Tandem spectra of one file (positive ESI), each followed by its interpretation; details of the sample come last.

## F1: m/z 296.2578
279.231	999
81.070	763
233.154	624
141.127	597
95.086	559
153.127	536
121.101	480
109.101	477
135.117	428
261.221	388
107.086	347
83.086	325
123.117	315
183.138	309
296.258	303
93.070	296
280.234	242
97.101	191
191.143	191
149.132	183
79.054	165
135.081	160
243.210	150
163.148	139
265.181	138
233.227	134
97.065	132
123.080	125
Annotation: Ion formula C18H34NO2+; adduct and structure open. Estimated probability 1.00. RT 617 s.
Peak assignments: 296.258 = C18H34NO2+ precursor; 279.231 = C18H31O2+ loss of NH3; 261.221 = C18H29O+ loss of H2O + NH3; 233.227 = C17H29+ loss of CH5NO2; 183.138 = C11H19O2+ loss of C7H15N; 163.148 = C12H19+ loss of C6H15NO2; 153.127 = C10H17O+ loss of C8H17NO; 149.132 = C11H17+ loss of C7H17NO2; 141.127 = C9H17O+ loss of C9H17NO; 135.117 = C10H15+ loss of C8H19NO2; 135.081 = C9H11O+ loss of C9H23NO; 123.117 = C9H15+ loss of C9H19NO2; 123.080 = C8H11O+ loss of C10H23NO; 121.101 = C9H13+ loss of C9H21NO2; 109.101 = C8H13+ loss of C10H21NO2; 107.086 = C8H11+ loss of C10H23NO2; 97.101 = C7H13+ loss of C11H21NO2; 97.065 = C6H9O+ loss of C12H25NO; 95.086 = C7H11+; 93.070 = C7H9+; 83.086 = C6H11+; 81.070 = C6H9+; 79.054 = C6H7+

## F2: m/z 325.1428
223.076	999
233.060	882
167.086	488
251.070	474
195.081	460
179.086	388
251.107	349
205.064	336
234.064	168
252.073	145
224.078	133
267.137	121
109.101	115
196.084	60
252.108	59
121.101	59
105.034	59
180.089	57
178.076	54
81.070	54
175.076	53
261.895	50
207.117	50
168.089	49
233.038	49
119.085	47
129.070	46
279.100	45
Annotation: Likely formula C20H20O4 ([M+H]+, ion C20H21O4+). Estimated probability 0.96. RT 618 s.
Structure candidates for C20H20O4 [M+H]+, most likely first: diethyl (E)-2,3-diphenylbut-2-enedioate, CCOC(=O)C(=C(C(=O)OCC)c1ccccc1)c1ccccc1 0.34; other 0.66
Peak assignments: 251.107 = C17H15O2+ loss of C3H6O2; 251.070 = C16H11O3+ loss of C4H10O; 223.076 = C15H11O2+ loss of C5H10O2; 207.117 = C16H15+ loss of C4H6O4; 205.064 = C15H9O+ loss of C5H12O3; 195.081 = C14H11O+ loss of C6H10O3; 179.086 = C14H11+ loss of C6H10O4; 175.076 = C11H11O2+ loss of C9H10O2; 167.086 = C13H11+ loss of C7H10O4; 129.070 = C10H9+ loss of C10H12O4; 121.101 = C9H13+; 119.085 = C9H11+; 109.101 = C8H13+; 105.034 = C7H5O+; 81.070 = C6H9+

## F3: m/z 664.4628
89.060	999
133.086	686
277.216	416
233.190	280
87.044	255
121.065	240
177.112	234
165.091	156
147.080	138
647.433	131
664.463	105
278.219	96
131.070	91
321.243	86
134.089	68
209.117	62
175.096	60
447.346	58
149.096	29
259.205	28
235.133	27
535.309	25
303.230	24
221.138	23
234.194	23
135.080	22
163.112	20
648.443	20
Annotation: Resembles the [M+NH4]+ spectrum of Nonoxynol-9 (CCCCCCCCCc1ccc(OCCOCCOCCOCCOCCOCCOCCOCCOCCO)cc1, m/z 634.4525); the precursor differs by +CH2O. 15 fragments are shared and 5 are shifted. Ion C34H66NO11+, neutral C34H62O11. The scaffold is a hypothesis. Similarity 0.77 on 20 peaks. RT 621 s.
Peak assignments: 664.463 = C34H66NO11+ precursor; 321.243 = C20H33O3+; 277.216 = C18H29O2+; 221.138 = C10H21O5+; 209.117 = C12H17O3+; 177.112 = C8H17O4+; 175.096 = C8H15O4+; 165.091 = C10H13O2+; 163.112 = C11H15O+; 149.096 = C10H13O+; 147.080 = C10H11O+; 135.080 = C9H11O+; 133.086 = C6H13O3+; 131.070 = C6H11O3+; 121.065 = C8H9O+; 89.060 = C4H9O2+; 87.044 = C4H7O2+

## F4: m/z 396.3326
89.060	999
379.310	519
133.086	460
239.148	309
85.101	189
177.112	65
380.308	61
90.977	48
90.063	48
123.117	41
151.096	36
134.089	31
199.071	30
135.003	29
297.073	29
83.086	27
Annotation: Likely formula C20H42O6 ([M+NH4]+, ion C20H46NO6+). Likely class: Organooxygen compounds. Estimated probability 0.98. RT 621 s.
Structure candidates for C20H42O6 [M+NH4]+, most likely first: 2-[2-[2-[2-(2-decoxyethoxy)ethoxy]ethoxy]ethoxy]ethanol, CCCCCCCCCCOCCOCCOCCOCCOCCO 0.45; CCCCCCC(C)CCOCCOCCOCCOCCOCCO 0.07; CCC(C)CCCCCCOCCOCCOCCOCCOCCO 0.06; CC(C)CCCC(C)CCOCCOCCOCCOCCOCCO 0.05; CC(C)CCCCCCCOCCOCCOCCOCCOCCO 0.03; other 0.34
Peak assignments: 239.148 = C10H23O6+ loss of C10H23N; 177.112 = C8H17O4+; 133.086 = C6H13O3+; 123.117 = C9H15+; 89.060 = C4H9O2+; 85.101 = C6H13+

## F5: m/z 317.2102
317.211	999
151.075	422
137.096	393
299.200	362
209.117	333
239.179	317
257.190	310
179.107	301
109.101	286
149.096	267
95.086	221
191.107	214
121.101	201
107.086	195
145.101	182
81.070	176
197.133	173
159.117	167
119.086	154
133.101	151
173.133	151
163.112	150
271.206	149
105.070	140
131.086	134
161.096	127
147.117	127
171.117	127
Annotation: Ion formula C20H29O3+; adduct and structure open. Estimated probability 1.00. RT 623 s.
Peak assignments: 317.211 = C20H29O3+ precursor; 299.200 = C20H27O2+ loss of H2O; 271.206 = C19H27O+ loss of CH2O2; 257.190 = C18H25O+ loss of C2H4O2; 239.179 = C18H23+ loss of C2H6O3; 209.117 = C12H17O3+ loss of C8H12; 197.133 = C15H17+ loss of C5H12O3; 191.107 = C12H15O2+ loss of C8H14O; 179.107 = C11H15O2+ loss of C9H14O; 173.133 = C13H17+ loss of C7H12O3; 171.117 = C13H15+ loss of C7H14O3; 163.112 = C11H15O+ loss of C9H14O2; 161.096 = C11H13O+ loss of C9H16O2; 159.117 = C12H15+ loss of C8H14O3; 151.075 = C9H11O2+ loss of C11H18O; 149.096 = C10H13O+ loss of C10H16O2; 147.117 = C11H15+ loss of C9H14O3; 145.101 = C11H13+ loss of C9H16O3; 137.096 = C9H13O+ loss of C11H16O2; 133.101 = C10H13+ loss of C10H16O3; 131.086 = C10H11+ loss of C10H18O3; 121.101 = C9H13+ loss of C11H16O3; 119.086 = C9H11+ loss of C11H18O3; 109.101 = C8H13+; 107.086 = C8H11+; 105.070 = C8H9+; 95.086 = C7H11+; 81.070 = C6H9+

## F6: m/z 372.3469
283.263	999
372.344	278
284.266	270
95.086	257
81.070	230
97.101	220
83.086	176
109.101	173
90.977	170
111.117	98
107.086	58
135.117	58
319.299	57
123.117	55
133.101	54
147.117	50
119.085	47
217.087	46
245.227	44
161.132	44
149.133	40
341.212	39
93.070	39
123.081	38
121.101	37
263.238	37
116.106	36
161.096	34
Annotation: Best ion formula, uncertain: C22H46NO3+. Estimated probability 0.81. RT 623 s.
Peak assignments: 372.344 = C22H46NO3+ precursor; 319.299 = C22H39O+ loss of 2 H2O + NH3; 283.263 = C18H35O2+ loss of C4H11NO; 161.132 = C12H17+; 149.133 = C11H17+; 147.117 = C11H15+; 135.117 = C10H15+; 133.101 = C10H13+; 123.117 = C9H15+; 119.085 = C9H11+; 111.117 = C8H15+; 109.101 = C8H13+; 107.086 = C8H11+; 97.101 = C7H13+; 95.086 = C7H11+; 83.086 = C6H11+; 81.070 = C6H9+

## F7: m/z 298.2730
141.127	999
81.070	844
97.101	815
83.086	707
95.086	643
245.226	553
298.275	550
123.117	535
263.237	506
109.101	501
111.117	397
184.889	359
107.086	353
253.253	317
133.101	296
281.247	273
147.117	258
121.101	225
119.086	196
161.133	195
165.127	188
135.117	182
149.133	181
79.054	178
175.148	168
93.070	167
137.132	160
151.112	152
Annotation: Ion formula C18H36NO2+; adduct and structure open. Likely class: Fatty Acyls. Estimated probability 1.00. RT 629 s.
Peak assignments: 298.275 = C18H36NO2+ precursor; 281.247 = C18H33O2+ loss of NH3; 263.237 = C18H31O+ loss of H2O + NH3; 253.253 = C17H33O+ loss of CH3NO; 245.226 = C18H29+ loss of 2 H2O + NH3; 161.133 = C12H17+ loss of C6H19NO2; 151.112 = C10H15O+ loss of C8H21NO; 149.133 = C11H17+ loss of C7H19NO2; 147.117 = C11H15+ loss of C7H21NO2; 141.127 = C9H17O+ loss of C9H19NO; 137.132 = C10H17+ loss of C8H19NO2; 135.117 = C10H15+ loss of C8H21NO2; 133.101 = C10H13+ loss of C8H23NO2; 123.117 = C9H15+ loss of C9H21NO2; 121.101 = C9H13+ loss of C9H23NO2; 119.086 = C9H11+ loss of C9H25NO2; 111.117 = C8H15+ loss of C10H21NO2; 109.101 = C8H13+ loss of C10H23NO2; 107.086 = C8H11+ loss of C10H25NO2; 97.101 = C7H13+; 95.086 = C7H11+; 93.070 = C7H9+; 83.086 = C6H11+; 81.070 = C6H9+; 79.054 = C6H7+

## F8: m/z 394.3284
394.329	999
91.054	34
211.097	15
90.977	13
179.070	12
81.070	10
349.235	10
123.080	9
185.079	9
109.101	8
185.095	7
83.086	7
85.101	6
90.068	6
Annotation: Ion formula C22H45NNaO3+; adduct and structure open. Another ion of the same compound would help confirm this. Estimated probability 0.96. RT 630 s.
Peak assignments: 394.329 = C22H45NNaO3+ precursor; 123.080 = C8H11O+; 109.101 = C8H13+; 91.054 = C7H7+; 85.101 = C6H13+; 83.086 = C6H11+; 81.070 = C6H9+

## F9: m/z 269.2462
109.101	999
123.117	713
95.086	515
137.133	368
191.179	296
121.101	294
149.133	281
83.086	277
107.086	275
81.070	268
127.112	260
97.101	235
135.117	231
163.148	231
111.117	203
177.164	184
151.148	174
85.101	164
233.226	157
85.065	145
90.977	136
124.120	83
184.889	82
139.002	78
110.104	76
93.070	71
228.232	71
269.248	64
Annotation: Likely formula C17H32O2 ([M+H]+, ion C17H33O2+). Estimated probability 0.83. RT 632 s.
Peak assignments: 269.248 = C17H33O2+ precursor; 233.226 = C17H29+ loss of 2 H2O; 191.179 = C14H23+ loss of C3H10O2; 151.148 = C11H19+ loss of C6H14O2; 137.133 = C10H17+ loss of C7H16O2; 135.117 = C10H15+ loss of C7H18O2; 127.112 = C8H15O+ loss of C9H18O; 123.117 = C9H15+ loss of C8H18O2; 121.101 = C9H13+ loss of C8H20O2; 111.117 = C8H15+ loss of C9H18O2; 109.101 = C8H13+ loss of C9H20O2; 107.086 = C8H11+ loss of C9H22O2; 97.101 = C7H13+ loss of C10H20O2; 95.086 = C7H11+ loss of C10H22O2; 93.070 = C7H9+ loss of C10H24O2; 85.101 = C6H13+ loss of C11H20O2; 85.065 = C5H9O+ loss of C12H24O; 83.086 = C6H11+ loss of C11H22O2; 81.070 = C6H9+ loss of C11H24O2

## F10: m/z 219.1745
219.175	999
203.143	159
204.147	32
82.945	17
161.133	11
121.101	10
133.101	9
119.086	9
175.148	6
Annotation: Likely formula C15H22O ([M+H]+, ion C15H23O+). Estimated probability 0.93. RT 633 s.
Structure candidates for C15H22O [M+H]+, most likely first: 3,5-Di-tert-butylbenzaldehyde, CC(C)(C)c1cc(C=O)cc(C(C)(C)C)c1 0.21; other 0.79
Peak assignments: 219.175 = C15H23O+ precursor; 203.143 = C14H19O+ loss of CH4; 161.133 = C12H17+ loss of C3H6O; 133.101 = C10H13+ loss of C5H10O; 121.101 = C9H13+ loss of C6H10O; 119.086 = C9H11+ loss of C6H12O

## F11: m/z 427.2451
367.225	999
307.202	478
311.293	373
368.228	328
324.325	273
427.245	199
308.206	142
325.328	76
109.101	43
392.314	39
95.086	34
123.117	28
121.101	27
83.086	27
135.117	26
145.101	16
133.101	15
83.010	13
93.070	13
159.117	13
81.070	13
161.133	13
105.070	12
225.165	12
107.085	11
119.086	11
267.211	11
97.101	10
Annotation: Likely formula C24H36O5 ([M+Na]+, ion C24H36NaO5+). Estimated probability 0.96. RT 634 s.
Structure candidates for C24H36O5 [M+Na]+, most likely first: CC(=O)OC1CC2CC3(CCC4C(C)(C)C(OC(C)=O)CCC4(C)C13)C(=O)C2C 0.10; CC(=O)OC1CC(C)=CC(=O)CC(C)C=CC2(C)CCC(C(C)(C)OC(C)=O)C12 0.03; other 0.87
Peak assignments: 427.245 = C24H36NaO5+ precursor; 367.225 = C22H32NaO3+ loss of C2H4O2; 307.202 = C20H28NaO+ loss of C4H8O4; 109.101 = C8H13+

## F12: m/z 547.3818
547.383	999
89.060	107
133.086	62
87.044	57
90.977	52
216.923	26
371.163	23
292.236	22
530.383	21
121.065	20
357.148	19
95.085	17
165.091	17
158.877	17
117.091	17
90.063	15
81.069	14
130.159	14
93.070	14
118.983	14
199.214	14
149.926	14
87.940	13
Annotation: Likely formula C27H56O9 ([M+Na]+, ion C27H56NaO9+). Likely class: Organooxygen compounds. Another ion of the same compound would help confirm this. Estimated probability 0.92. RT 636 s.
Peak assignments: 547.383 = C27H56NaO9+ precursor; 165.091 = C10H13O2+; 133.086 = C6H13O3+; 121.065 = C8H9O+; 117.091 = C6H13O2+; 95.085 = C7H11+; 93.070 = C7H9+; 89.060 = C4H9O2+; 87.044 = C4H7O2+; 81.069 = C6H9+

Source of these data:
Source given for the study: environmental samples
Instrument: Q Exactive
Preparation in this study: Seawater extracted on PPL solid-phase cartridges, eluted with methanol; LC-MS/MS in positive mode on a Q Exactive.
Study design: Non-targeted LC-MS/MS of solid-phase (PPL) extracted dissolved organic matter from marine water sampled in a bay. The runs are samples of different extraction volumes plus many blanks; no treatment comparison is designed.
Material: seawater dissolved organic matter
Method: positive mode
Extract: PPL solid-phase extraction
Study: Marine DOM Hawaii K-Bay Survey
Repository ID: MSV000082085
